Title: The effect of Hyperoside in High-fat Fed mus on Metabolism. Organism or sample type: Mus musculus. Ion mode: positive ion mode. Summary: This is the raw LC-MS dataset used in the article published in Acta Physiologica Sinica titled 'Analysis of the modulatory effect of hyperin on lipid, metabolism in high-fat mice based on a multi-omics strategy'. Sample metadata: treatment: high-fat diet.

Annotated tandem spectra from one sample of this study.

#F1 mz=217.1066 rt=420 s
# dominant, over 60%
173.0806 [C8H13O4+ (loss of C2H4O)],155.0700 [C8H11O3+ (loss of C2H6O2)],217.1064 [C10H17O5+ precursor]
# major, 25 to 60%
111.0442 [C6H7O2+ (loss of C4H10O3)]
# minor, 5 to 25%
129.0545 [C6H9O3+ (loss of C4H8O2)],89.0601 [C4H9O2+ (loss of C6H8O3)],101.0601 [C5H9O2+ (loss of C5H8O3)],199.0963 [C10H15O4+ (loss of H2O)],176.9720,162.1125,194.9822,55.0548 [C4H7+ (loss of C6H10O5)],69.0704 [C5H9+ (loss of C5H8O5)],83.0495 [C5H7O+ (loss of C5H10O4)],109.0649 [C7H9O+ (loss of C3H8O4)],72.0811,142.9960,176.0135
Ion formula C10H17O5+; adduct and structure open.
Structure candidates, most likely first: Lactone G (AA-DEG), O=C1CCCCC(=O)OCCOCCO1 as [M+H]+ 0.30 | bis(2-hydroxyethyl) hexanedioate, O=C(CCCCC(=O)OCCO)OCCO as [M+H-H2O]+ 0.10 | 6-[2-(2-hydroxyethoxy)ethoxy]-6-oxohexanoic acid, O=C(O)CCCCC(=O)OCCOCCO as [M+H-H2O]+ 0.09 | not listed 0.51

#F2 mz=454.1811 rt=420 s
# dominant, over 60%
370.1390 [C19H20N3O5+ (loss of CH8O4)]
# major, 25 to 60%
205.0969 [C11H13N2O2+],188.0703 [C11H10NO2+]
# minor, 5 to 25%
400.1491 [C20H22N3O6+ (loss of 3 H2O)],130.0649 [C9H8N+],245.0912 [C13H13N2O3+],283.1072,292.1288 [C14H18N3O4+ (loss of C6H10O5)],70.0293 [C3H4NO+],70.0657 [C4H8N+],211.0867 [C13H11N2O+],382.1378 [C17H22N2O8+•],72.0814 [C4H10N+],418.1613 [C20H24N3O7+ (loss of 2 H2O)],204.0873 [C8H14NO5+],159.0915 [C10H11N2+],352.1290 [C19H18N3O4+ (loss of CH10O5)],217.0968 [C12H13N2O2+]
C20H28N3O9+; most likely C20H27N3O9 as [M+H]+. No structure assigned. Likely class: Carboxylic acids and derivatives.
Structure candidates for C20H27N3O9 [M+H]+, most likely first: O=C(O)C(Cc1c[nH]c2ccccc12)NC(=O)C(CO)NCC(=O)C(O)C(O)C(O)CO (in silico) 0.11 | O=C(O)C(Cc1c[nH]c2ccccc12)NC(=O)C(CO)NCC1(O)OC(CO)C(O)C1O (in silico) 0.03 | not listed 0.86

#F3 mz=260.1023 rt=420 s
# dominant, over 60%
141.0656 [C6H9N2O2+ (loss of C7H5NO)],260.1023 [C13H14N3O3+ precursor],232.1077 [C12H14N3O2+ (loss of CO)]
# major, 25 to 60%
120.0444 [C7H6NO+ (loss of C6H8N2O2)]
# minor, 5 to 25%
86.0967,242.1172,132.1018,84.0812 [C5H10N+ (loss of C8H4N2O3)],113.0598 [C6H9O2+ (loss of C7H5N3O)],70.0656 [C4H8N+ (loss of C9H6N2O3)],132.0444 [C8H6NO+ (loss of C5H8N2O2)],158.0600 [C10H8NO+ (loss of C3H6N2O2)]
# trace, up to 5%
217.0966 [C12H13N2O2+ (loss of HNCO)],114.0917,116.0711 [C5H10NO2+ (loss of C8H4N2O)],214.1234,72.0812,85.0288 [C4H5O2+ (loss of C9H9N3O)]
Ion formula C13H14N3O3+; adduct and structure open. This ion alone may not settle the call.

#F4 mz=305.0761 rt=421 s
# dominant, over 60%
172.0390 [C10H6NO2+ (loss of C4H7NO4)],305.0762 [C14H13N2O6+ precursor]
# major, 25 to 60%
190.0496 [C10H8NO3+ (loss of C4H5NO3)]
# minor, 5 to 25%
215.0811 [C12H11N2O2+ (loss of C2H2O4)],199.0500 [C11H7N2O2+ (loss of C3H6O4)],144.0441 [C9H6NO+ (loss of C5H7NO5)],189.0656 [C10H9N2O2+ (loss of C4H4O4)],287.0657 [C14H11N2O5+ (loss of H2O)]
# trace, up to 5%
241.0603 [C13H9N2O3+ (loss of CH2O2 + H2O)]
C14H13N2O6+; most likely C14H12N2O6 as [M+H]+. No structure assigned. Likely class: Carboxylic acids and derivatives.
Structure candidates for C14H12N2O6 [M+H]+, most likely first: 2-(2-oxo-1,2-dihydroquinoline-4-carboxamido)succinic acid, O=C(O)CC(NC(=O)c1cc(O)nc2ccccc12)C(=O)O 0.18 | not listed 0.82

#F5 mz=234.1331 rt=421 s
# dominant, over 60%
90.0553 [C3H8NO2+ (loss of C7H12O3)]
# major, 25 to 60%
198.1122 [C10H16NO3+ (loss of 2 H2O)]
# minor, 5 to 25%
216.1227 [C10H18NO4+ (loss of H2O)],234.1334 [C10H20NO5+ precursor],70.0657 [C4H8N+ (loss of C6H12O5)],116.0343 [C4H6NO3+ (loss of C6H14O2)],109.0649 [C7H9O+ (loss of C3H11NO4)],138.0912 [C8H12NO+ (loss of C2H8O4)],99.0807 [C6H11O+ (loss of C4H9NO4)],72.0449 [C3H6NO+ (loss of C7H14O4)]
# trace, up to 5%
83.0860 [C6H11+ (loss of C4H9NO5)],117.0910 [C6H13O2+ (loss of C4H7NO3)]
C10H20NO5+; most likely C10H19NO5 as [M+H]+. No structure assigned.
Structure candidates for C10H19NO5 [M+H]+, most likely first: CC(O)C(C)(C)C(O)C(=O)NCCC(=O)O 0.20 | CCC(C)(CO)C(O)C(=O)NCCC(=O)O (in silico) 0.10 | CC(C)(CCO)C(O)C(=O)NCCC(=O)O 0.03 | not listed 0.67

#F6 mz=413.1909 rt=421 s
# dominant, over 60%
234.1121 [C13H16NO3+ (loss of C6H13NO5)]
# major, 25 to 60%
329.1490 [C18H21N2O4+ (loss of CH8O4)],194.0811 [C10H12NO3+],164.0703 [C9H10NO2+]
# minor, 5 to 25%
377.1692,212.0912 [C10H14NO4+],188.1067 [C12H14NO+],70.0657 [C4H8N+],182.0811 [C9H12NO3+],86.0967 [C5H12N+],86.0605 [C4H8NO+],166.0856 [C9H12NO2+],98.0603 [C5H8NO+],116.0711 [C5H10NO2+],72.0813 [C4H10N+],176.0703 [C10H10NO2+],359.1587,230.1022 [C10H16NO5+ (loss of C9H13NO3)]
C19H29N2O8+; most likely C19H28N2O8 as [M+H]+. No structure assigned.

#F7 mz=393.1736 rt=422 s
# dominant, over 60%
393.1732 [C16H26N4NaO6+ precursor],296.1211 [C11H19N3NaO5+ (loss of C5H7NO)]
# major, 25 to 60%
279.0946 [C11H16N2NaO5+ (loss of C5H10N2O)]
# minor, 5 to 25%
278.1104 [C11H17N3NaO4+ (loss of C5H9NO2)],250.1161 [C10H17N3NaO3+ (loss of C6H9NO3)],86.0968 [C5H12N+],155.0424 [C4H8N2NaO3+],309.1809 [C16H25N2O4+ (loss of HN2NaO2)],70.0656 [C4H8N+],235.0685 [C9H12N2NaO4+ (loss of C7H14N2O2)],120.0807 [C8H10N+],72.0813 [C4H10N+],234.1194
# trace, up to 5%
84.0810 [C5H10N+],339.1905
C16H26N4NaO6+; most likely C16H26N4O6 as [M+Na]+. No structure assigned.

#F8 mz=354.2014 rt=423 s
# dominant, over 60%
354.2019 [C17H28N3O5+ precursor]
# major, 25 to 60%
151.0388 [C8H7O3+]
# minor, 5 to 25%
336.1908 [C17H26N3O4+ (loss of H2O)],146.0599 [C9H8NO+],70.0657 [C4H8N+],116.0709 [C5H10NO2+],196.0603 [C9H10NO4+ (loss of C8H18N2O)],86.0968 [C5H12N+],174.0545 [C10H8NO2+ (loss of C7H20N2O3)],255.0952,72.0813 [C4H10N+],308.1968 [C16H26N3O3+ (loss of CH2O2)],114.0915 [C6H12NO+],84.0812 [C5H10N+]
# trace, up to 5%
185.0919 [C8H13N2O3+ (loss of C9H15NO2)],100.0757 [C5H10NO+],85.0286 [C4H5O2+],110.0713 [C5H8N3+]
Ion formula C17H28N3O5+; adduct and structure open.

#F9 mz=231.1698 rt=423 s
# dominant, over 60%
214.1434 [C11H20NO3+ (loss of NH3)]
# major, 25 to 60%
231.1700 [C11H23N2O3+ precursor],72.0813 [C4H10N+ (loss of C7H13NO3)],100.0759 [C5H10NO+ (loss of C6H13NO2)],86.0969 [C5H12N+ (loss of C6H11NO3)],130.0498 [C5H8NO3+ (loss of C6H15N)]
# minor, 5 to 25%
132.1016 [C6H14NO2+ (loss of C5H9NO)],168.1383 [C10H18NO+ (loss of CH5NO2)],70.0657 [C4H8N+ (loss of C7H15NO3)],129.0658 [C5H9N2O2+ (loss of C6H14O)],147.0763 [C5H11N2O3+ (loss of C6H12)],84.0449 [C4H6NO+ (loss of C7H17NO2)],84.0810 [C5H10N+ (loss of C6H13NO3)],144.1011 [C7H14NO2+ (loss of C4H9NO)]
C11H23N2O3+; most likely C11H22N2O3 as [M+H]+. No structure assigned. Likely class: Carboxylic acids and derivatives.
Structure candidates for C11H22N2O3 [M+H]+, most likely first: 2-(5-aminopentanoylamino)-4-methylpentanoic acid, CC(C)CC(NC(=O)CCCCN)C(=O)O 0.36 | not listed 0.64

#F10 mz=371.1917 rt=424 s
# dominant, over 60%
87.0556 [C3H7N2O+],116.0706 [C5H10NO2+],114.0914 [C6H12NO+],196.0602 [C9H10NO4+ (loss of C7H17N3O2)]
# major, 25 to 60%
142.0861 [C7H12NO2+],213.0866 [C9H13N2O4+ (loss of C7H14N2O2)],195.0762 [C9H11N2O3+ (loss of C7H16N2O3)],185.0918 [C8H13N2O3+ (loss of C8H14N2O3)]
# minor, 5 to 25%
171.0762 [C7H11N2O3+],70.0656 [C4H8N+],72.0813 [C4H10N+],230.1131 [C9H16N3O4+ (loss of C7H11NO2)],212.1026 [C9H14N3O3+ (loss of C7H13NO3)],167.0698 [C9H11O3+],354.1653 [C16H24N3O6+ (loss of NH3)],209.0807 [C11H13O4+ (loss of C5H14N4O2)]
# trace, up to 5%
70.0293 [C3H4NO+]
C16H27N4O6+; most likely C16H26N4O6 as [M+H]+. No structure assigned.
Structure candidates for C16H26N4O6 [M+H]+, most likely first: CC(=O)NC(C(=O)NC(CC(N)=O)C(=O)N1CCCC1C(=O)O)C(C)C (in silico) 0.10 | not listed 0.90

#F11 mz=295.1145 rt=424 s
# dominant, over 60%
136.0616 [C5H6N5+ (loss of C6H9NO4)]
# major, 25 to 60%
162.0408 [C6H4N5O+ (loss of C5H11NO3)],134.0811 [C5H12NO3+ (loss of C6H3N5O)]
# minor, 5 to 25%
84.0812 [C5H10N+],166.1224,130.0862 [C6H12NO2+ (loss of C5H3N5O2)],116.0707 [C5H10NO2+ (loss of C6H5N5O2)],128.0706 [C6H10NO2+ (loss of C5H5N5O2)]
C11H15N6O4+; most likely C11H14N6O4 as [M+H]+. No structure assigned.
Structure candidates for C11H14N6O4 [M+H]+, most likely first: COC(=O)C(NC(=O)Nc1ncnc2nc[nH]c12)C(C)O (in silico) 0.21 | not listed 0.79

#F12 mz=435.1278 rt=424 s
# dominant, over 60%
269.0803 [C16H13O4+ (loss of C5H10O6)],239.0698 [C15H11O3+ (loss of C6H12O7)]
# major, 25 to 60%
293.0802 [C18H13O4+ (loss of C3H10O6)],323.0906 [C19H15O5+ (loss of C2H8O5)],107.0493 [C7H7O+],297.0752 [C17H13O5+ (loss of C4H10O5)]
# minor, 5 to 25%
335.0905 [C20H15O5+ (loss of CH8O5)],353.1009 [C20H17O6+ (loss of CH6O4)],251.0698 [C16H11O3+ (loss of C5H12O7)],241.0855 [C15H13O3+ (loss of C6H10O7)],267.0647 [C16H11O4+ (loss of C5H12O6)],265.0854 [C17H13O3+ (loss of C4H10O7)],223.0747 [C15H11O2+],389.1230 [C20H21O8+ (loss of CH2O2)],321.0755 [C19H13O5+ (loss of C2H10O5)],307.0957 [C19H15O4+ (loss of C2H8O6)],371.1113 [C20H19O7+ (loss of CH2O2 + H2O)],135.0439 [C8H7O2+]
Ion formula C21H23O10+; adduct and structure open.

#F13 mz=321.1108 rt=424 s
# dominant, over 60%
130.0498 [C5H8NO3+ (loss of C7H13NO3S)]
# major, 25 to 60%
104.0531 [C4H10NS+],150.0581 [C5H12NO2S+ (loss of C7H9NO4)]
# minor, 5 to 25%
216.0686 [C9H14NO3S+ (loss of C3H7NO3)],133.0319 [C5H9O2S+ (loss of C7H12N2O4)],168.0652 [C8H10NO3+ (loss of C4H11NO3S)],56.0502 [C3H6N+],172.0601 [C7H10NO4+ (loss of C5H11NO2S)],86.0968 [C5H12N+],70.0657 [C4H8N+],170.0632 [C8H12NOS+ (loss of C4H9NO5)],84.0447 [C4H6NO+],84.0813 [C5H10N+]
# trace, up to 5%
261.0898 [C10H17N2O4S+ (loss of C2H4O2)]
C12H21N2O6S+; most likely C12H20N2O6S as [M+H]+. No structure assigned. Likely class: Carboxylic acids and derivatives.
Structure candidates for C12H20N2O6S [M+H]+, most likely first: CSCCC(NC(=O)CCC(NC(C)=O)C(=O)O)C(=O)O (in silico) 0.22 | not listed 0.78

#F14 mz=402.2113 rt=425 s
# dominant, over 60%
202.1071 [C9H16NO4+]
# major, 25 to 60%
123.1168 [C9H15+]
# minor, 5 to 25%
402.2113 [C19H32NO8+ precursor],145.0493 [C6H9O4+],162.0758 [C6H12NO4+]
# trace, up to 5%
228.1225 [C11H18NO4+ (loss of C8H14O4)]
Ion formula C19H32NO8+; adduct and structure open.

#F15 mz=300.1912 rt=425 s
# dominant, over 60%
70.0657 [C4H8N+]
# major, 25 to 60%
141.1020 [C7H13N2O+ (loss of C7H13NO3)],169.0968 [C8H13N2O2+ (loss of C6H13NO2)]
# minor, 5 to 25%
116.0707 [C5H10NO2+ (loss of C9H16N2O2)],157.1332 [C8H17N2O+ (loss of C6H9NO3)],86.0967 [C5H12N+],155.1176 [C8H15N2O+ (loss of C6H11NO3)],203.1387 [C9H19N2O3+ (loss of C5H7NO)],300.1879
# trace, up to 5%
132.1018 [C6H14NO2+ (loss of C8H12N2O2)]
C14H26N3O4+; most likely C14H25N3O4 as [M+H]+. No structure assigned. Likely class: Carboxylic acids and derivatives.
Structure candidates for C14H25N3O4 [M+H]+, most likely first: Ala-Ile-Pro, CCC(C)C(NC(=O)C(C)N)C(=O)N1CCCC1C(=O)O 0.21 | Ala-Leu-Pro, CC(C)CC(NC(=O)C(C)N)C(=O)N1CCCC1C(=O)O 0.07 | not listed 0.72

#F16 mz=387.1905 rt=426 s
# dominant, over 60%
60.0815 [C3H10N+],222.0756 [C11H12NO4+ (loss of C10H15NO)]
# major, 25 to 60%
162.0547 [C9H8NO2+],208.0602 [C10H10NO4+ (loss of C11H17NO)],121.0648 [C8H9O+],387.1906 [C21H27N2O5+ precursor],107.0493 [C7H7O+],300.1223 [C17H18NO4+ (loss of C4H9NO)]
# minor, 5 to 25%
136.0755 [C8H10NO+],147.0438 [C9H7O2+],286.1071 [C16H16NO4+ (loss of C5H11NO)],328.1165,86.0968 [C5H12N+],180.0653 [C9H10NO3+],254.1174 [C16H16NO2+ (loss of C5H11NO3)],237.0899 [C16H13O2+ (loss of C5H14N2O3)],113.0711 [C5H9N2O+]
# trace, up to 5%
282.1127 [C17H16NO3+ (loss of C4H11NO2)]
C21H27N2O5+; most likely C21H27N2O5 as [M]+. No structure assigned. Likely class: Carboxylic acids and derivatives.
Structure candidates for C21H27N2O5 [M]+, most likely first: C[N+](C)(C)C(Cc1ccc(O)cc1)C(=O)NC(Cc1ccc(O)cc1)C(=O)O (in silico) 0.22 | not listed 0.78

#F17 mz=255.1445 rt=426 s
# dominant, over 60%
110.0714 [C5H8N3+ (loss of C6H11NO3)],255.1456 [C11H19N4O3+ precursor]
# major, 25 to 60%
156.0766 [C6H10N3O2+ (loss of C5H9NO)]
# minor, 5 to 25%
141.0002,158.0268,209.1409,69.0705 [C5H9+ (loss of C6H10N4O3)],57.0706 [C4H9+ (loss of C7H10N4O3)],81.0703 [C6H9+ (loss of C5H10N4O3)],83.0859 [C6H11+ (loss of C5H8N4O3)],95.0856 [C7H11+ (loss of C4H8N4O3)],97.1014 [C7H13+ (loss of C4H6N4O3)],71.0861 [C5H11+ (loss of C6H8N4O3)],135.1167,227.1018,121.1011 [C9H13+ (loss of C2H6N4O3)],84.0811 [C5H10N+ (loss of C6H9N3O3)],107.0859 [C8H11+ (loss of C3H8N4O3)]
C11H19N4O3+; most likely C11H18N4O3 as [M+H]+. No structure assigned. Likely class: Carboxylic acids and derivatives.

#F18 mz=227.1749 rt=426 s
# dominant, over 60%
100.1123 [C6H14N+ (loss of C6H9NO2)]
# major, 25 to 60%
227.1734 [C12H23N2O2+ precursor],209.1651 [C12H21N2O+ (loss of H2O)]
# minor, 5 to 25%
167.0700,181.9505,179.0816,86.0968 [C5H12N+ (loss of C7H11NO2)],84.0811 [C5H10N+ (loss of C7H13NO2)],199.0900,83.0860 [C6H11+ (loss of C6H12N2O2)],146.9609,69.0705 [C5H9+ (loss of C7H14N2O2)],163.9403,95.0858 [C7H11+ (loss of C5H12N2O2)],181.1451
# trace, up to 5%
72.0812 [C4H10N+ (loss of C8H13NO2)],167.1062 [C10H15O2+ (loss of C2H8N2)],210.0758
Ion formula C12H23N2O2+; adduct and structure open.

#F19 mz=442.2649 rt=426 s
# dominant, over 60%
215.1387 [C10H19N2O3+]
# major, 25 to 60%
70.0656 [C4H8N+],157.0969 [C7H13N2O2+]
# minor, 5 to 25%
177.0544 [C10H9O3+],178.0578,129.1020 [C6H13N2O+],86.0968 [C5H12N+],169.0970 [C8H13N2O2+],72.0812 [C4H10N+],286.1752 [C13H24N3O4+ (loss of C7H12N2O2)],141.1024 [C7H13N2O+],116.0707 [C5H10NO2+]
# trace, up to 5%
84.0814 [C5H10N+]
C20H36N5O6+; most likely C20H35N5O6 as [M+H]+. No structure assigned. Likely class: Polypeptides.

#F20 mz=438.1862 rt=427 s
# dominant, over 60%
354.1440 [C19H20N3O4+ (loss of CH8O4)]
# minor, 5 to 25%
205.0972 [C11H13N2O2+],296.1505,70.0657 [C4H8N+],188.0714 [C11H10NO2+],122.0602 [C7H8NO+],283.1077,110.0715 [C5H8N3+],188.0914 [C8H14NO4+],384.1534 [C17H24N2O8+•],154.0862 [C8H12NO2+],402.1649 [C20H24N3O6+ (loss of 2 H2O)],72.0814 [C4H10N+],86.0968 [C5H12N+],210.0914 [C14H12NO+],116.0707 [C5H10NO2+],159.0917 [C10H11N2+],308.1392 [C18H18N3O2+ (loss of C2H10O6)]
C20H28N3O8+; most likely C20H27N3O8 as [M+H]+. No structure assigned. Likely class: Carboxylic acids and derivatives.

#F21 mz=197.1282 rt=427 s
# dominant, over 60%
134.0963 [C9H12N+ (loss of CH5NO2)]
# major, 25 to 60%
197.1283 [C10H17N2O2+ precursor]
# minor, 5 to 25%
84.0812 [C5H10N+ (loss of C5H7NO2)],130.0862 [C6H12NO2+ (loss of C4H5N)]
Ion formula C10H17N2O2+; adduct and structure open. Likely class: Carboxylic acids and derivatives.

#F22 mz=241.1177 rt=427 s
# dominant, over 60%
134.0963 [C9H12N+ (loss of C2H5NO4)]
# major, 25 to 60%
197.1282 [C10H17N2O2+ (loss of CO2)]
# minor, 5 to 25%
84.0812 [C5H10N+ (loss of C6H7NO4)],130.0861 [C6H12NO2+ (loss of C5H5NO2)]
C11H17N2O4+; most likely C11H16N2O4 as [M+H]+. No structure assigned. Likely class: Carboxylic acids and derivatives.
Structure candidates for C11H16N2O4 [M+H]+, most likely first: NC(CCCCn1cccc1C(=O)O)C(=O)O (in silico) 0.12 | not listed 0.88

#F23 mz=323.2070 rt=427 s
# dominant, over 60%
177.0544 [C10H9O3+ (loss of C6H18N4)]
# major, 25 to 60%
323.2068 [C16H27N4O3+ precursor],250.1433 [C14H20NO3+ (loss of C2H7N3)],144.0806 [C10H10N+ (loss of C6H17N3O3)]
# minor, 5 to 25%
249.1596 [C14H21N2O2+ (loss of C2H6N2O)],185.1068,72.0813 [C4H10N+],182.1008,181.0968 [C9H13N2O2+ (loss of C7H14N2O)],267.1697 [C14H23N2O3+ (loss of C2H4N2)],129.1022 [C6H13N2O+ (loss of C10H14N2O2)],292.1646 [C15H22N3O3+ (loss of CH5N)],306.1806 [C16H24N3O3+ (loss of NH3)],305.1476,276.1223,145.0278 [C9H5O2+ (loss of C7H22N4O)],288.1226
# trace, up to 5%
70.0656 [C4H8N+]
C16H27N4O3+; most likely C16H26N4O3 as [M+H]+. No structure assigned.

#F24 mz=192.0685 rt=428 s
# dominant, over 60%
104.0530 [C4H10NS+ (loss of C3H4O3)],144.0653 [C6H10NO3+ (loss of CH4S)],150.0581 [C5H12NO2S+ (loss of C2H2O)]
# major, 25 to 60%
98.0603 [C5H8NO+ (loss of C2H6O2S)],133.0317 [C5H9O2S+ (loss of C2H5NO)],146.0632 [C6H12NOS+ (loss of CH2O2)]
# minor, 5 to 25%
56.0502 [C3H6N+ (loss of C4H8O3S)],61.0113 [C2H5S+ (loss of C5H9NO3)],102.0552 [C4H8NO2+ (loss of C3H6OS)]
[M+H]+ of N-acetyl-dl-methionine (C7H13NO3S); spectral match. OC(=O)C(CCSC)NC(C)=O Ambiguous: CCCC(=O)NC(CS)C(=O)O fits too. (Organic acids and derivatives / Carboxylic acids and derivatives)

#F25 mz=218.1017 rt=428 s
# dominant, over 60%
72.0813 [C4H10N+ (loss of C5H6O5)],154.0860 [C8H12NO2+ (loss of CH2O2 + H2O)]
# major, 25 to 60%
101.0235 [C4H5O3+ (loss of C5H11NO2)],172.0965 [C8H14NO3+ (loss of CH2O2)],118.0863 [C5H12NO2+ (loss of C4H4O3)]
# minor, 5 to 25%
200.0915 [C9H14NO4+ (loss of H2O)],100.0395 [C4H6NO2+ (loss of C5H10O3)]
Ion formula C9H16NO5+; adduct and structure open. Likely class: Carboxylic acids and derivatives.

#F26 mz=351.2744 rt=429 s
# dominant, over 60%
351.2739 [C19H35N4O2+ precursor],129.1385 [C7H17N2+]
# major, 25 to 60%
112.1122 [C7H14N+],206.1173 [C12H16NO2+ (loss of C7H19N3)],277.1907 [C16H25N2O2+ (loss of C3H10N2)]
# minor, 5 to 25%
84.0812 [C5H10N+],222.1484,203.2227,130.0861,334.2480
# trace, up to 5%
72.0813 [C4H10N+],204.1383
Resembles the [M+H-H2O]+ spectrum of FA 8:2;O amide of spermine (m/z 323.2805); the precursor differs by +CO. Ion formula C19H35N4O2+. The scaffold is a hypothesis.

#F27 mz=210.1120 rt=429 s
# dominant, over 60%
210.1120 [C11H16NO3+ precursor]
# major, 25 to 60%
107.0493 [C7H7O+ (loss of C4H9NO2)],167.0701 [C9H11O3+ (loss of C2H5N)]
# minor, 5 to 25%
96.0446 [C5H6NO+ (loss of C6H10O2)],155.1182,164.1065 [C10H14NO+ (loss of CH2O2)],72.0812 [C4H10N+ (loss of C7H6O3)],122.0964 [C8H12N+ (loss of C3H4O3)],146.9610
# trace, up to 5%
112.1123 [C7H14N+ (loss of C4H2O3)],164.0700 [C9H10NO2+ (loss of C2H6O)],84.0812 [C5H10N+ (loss of C6H6O3)],141.0005,150.0909 [C9H12NO+ (loss of C2H4O2)],95.0493 [C6H7O+ (loss of C5H9NO2)],81.0702 [C6H9+ (loss of C5H7NO3)],133.1010 [C10H13+ (loss of CH3NO3)],146.0300
C11H16NO3+; most likely C11H15NO3 as [M+H]+. No structure assigned.

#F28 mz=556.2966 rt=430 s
# dominant, over 60%
213.1231 [C10H17N2O3+]
# minor, 5 to 25%
70.0656 [C4H8N+],72.0813 [C4H10N+],227.1022 [C10H15N2O4+],209.0918 [C10H13N2O3+],116.0707 [C5H10NO2+],74.0605 [C3H8NO+]
Ion formula C25H42N5O9+; adduct and structure open.

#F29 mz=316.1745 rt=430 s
# dominant, over 60%
86.0968 [C5H12N+],85.0288 [C4H5O2+]
# major, 25 to 60%
316.1748 [C15H26NO6+ precursor],211.0962 [C11H15O4+ (loss of C4H11NO2)],137.0596 [C8H9O2+ (loss of C7H17NO4)],185.0556,215.1388,116.0707 [C5H10NO2+],132.1018 [C6H14NO2+ (loss of C9H12O4)]
# minor, 5 to 25%
189.1231,173.1281,60.0815 [C3H10N+],257.1016 [C12H17O6+ (loss of C3H9N)],141.0656,72.0813 [C4H10N+],70.0657 [C4H8N+],185.0916,84.0448 [C4H6NO+]
Lipid: CAR 8:2;O2 (C15H25NO6, [M+H]+).
